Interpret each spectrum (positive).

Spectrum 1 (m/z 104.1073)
VS > 50 % | 58.0658 [C3H8N+ (loss of C2H6O)] 104.1072 [C5H14NO+ (precursor)]
S 15–50 % | 60.0814 [C3H10N+ (loss of C2H4O)] 86.0968 [C5H12N+ (loss of H2O)] 87.0444
M 4–15 % | 60.9583 69.0339 71.0735 72.0096 81.0148 86.0604
W ≤ 4 % | 56.0502
ID: Composition C5H14NO+; not identified further. Likely class: Organonitrogen compounds. (p = 0.98). It comes off at 39.7 min.

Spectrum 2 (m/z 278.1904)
VS > 50 % | 278.1898 [C20H24N+ (precursor)]
S 15–50 % | 91.0544 [C7H7+ (loss of C13H17N)] 105.0700 [C8H9+ (loss of C12H15N)] 117.0698 [C9H9+ (loss of C11H15N)] 191.0852 [C15H11+ (loss of C5H13N)] 233.1317 [C18H17+ (loss of C2H7N)]
M 4–15 % | 84.0812 [C5H10N+ (loss of C15H14)] 129.0699 [C10H9+ (loss of C10H15N)] 146.0211 155.0850 [C12H11+ (loss of C8H13N)] 179.0855 [C14H11+ (loss of C6H13N)] 203.0850 205.1013 [C16H13+ (loss of C4H11N)] 218.1083 [C17H14+•]
ID: Composition C20H24N+; not identified further. Likely class: Dibenzocycloheptenes. (p = 1.00). It comes off at 39.7 min.

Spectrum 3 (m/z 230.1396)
VS > 50 % | 230.1395 [C12H16N5+ (precursor)]
S 15–50 % | 124.0869 [C6H10N3+ (loss of C6H6N2)]
M 4–15 % | 82.0655 [C5H8N+ (loss of C7H8N4)] 107.0604 [C6H7N2+ (loss of C6H9N3)] 148.0865 [C8H10N3+ (loss of C4H6N2)] 149.0818 [C7H9N4+ (loss of C5H7N)] 189.1126 [C10H13N4+ (loss of C2H3N)]
W ≤ 4 % | 69.0703 [C5H9+ (loss of C7H7N5)] 71.0861 [C5H11+ (loss of C7H5N5)] 72.0811 [C4H10N+ (loss of C8H6N4)] 127.0323 172.0865 [C10H10N3+ (loss of C2H6N2)] 212.1638 213.1129 [C12H13N4+ (loss of NH3)]
ID: Composition C12H16N5+; not identified further. Likely class: Diazines. (p = 0.99). It comes off at 39.7 min.

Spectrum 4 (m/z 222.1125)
VS > 50 % | 58.0657 [C3H8N+ (loss of C9H8O3)] 222.1116 [C12H16NO3+ (precursor)]
S 15–50 % | 91.0545 [C7H7+ (loss of C5H9NO3)] 118.0414 [C8H6O+•] 119.0491 [C8H7O+ (loss of C4H9NO2)] 135.0439 [C8H7O2+ (loss of C4H9NO)] 178.1223 [C11H16NO+ (loss of CO2)]
M 4–15 % | 56.9653 59.0734 107.0494 [C7H7O+ (loss of C5H9NO2)] 145.0648 [C10H9O+ (loss of C2H7NO2)] 163.0384 [C9H7O3+ (loss of C3H9N)] 163.0746 [C10H11O2+ (loss of C2H5NO)]
W ≤ 4 % | 98.9755
ID: Composition C12H16NO3+; not identified further. (p = 1.00). It comes off at 39.7 min.

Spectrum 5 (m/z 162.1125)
VS > 50 % | 84.0448 [C4H6NO+ (loss of C3H10O2)] 162.1124 [C7H16NO3+ (precursor)]
S 15–50 % | 56.0500 [C3H6N+ (loss of C4H10O3)] 56.9654 74.0604 [C3H8NO+ (loss of C4H8O2)] 84.9599 101.0600 [C5H9O2+ (loss of C2H7NO)] 102.0552 [C4H8NO2+ (loss of C3H8O)] 113.9635 116.0706 [C5H10NO2+ (loss of C2H6O)] 120.0654 [C4H10NO3+ (loss of C3H6)]
M 4–15 % | 58.0658 [C3H8N+ (loss of C4H8O3)] 58.9610 115.9594
ID: Composition C7H16NO3+; not identified further. Likely class: Carboxylic acids and derivatives. (p = 0.99). It comes off at 39.7 min.

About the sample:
Acquired on: Q Exactive Plus
Method: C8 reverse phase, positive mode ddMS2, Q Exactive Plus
Run type: blank
Data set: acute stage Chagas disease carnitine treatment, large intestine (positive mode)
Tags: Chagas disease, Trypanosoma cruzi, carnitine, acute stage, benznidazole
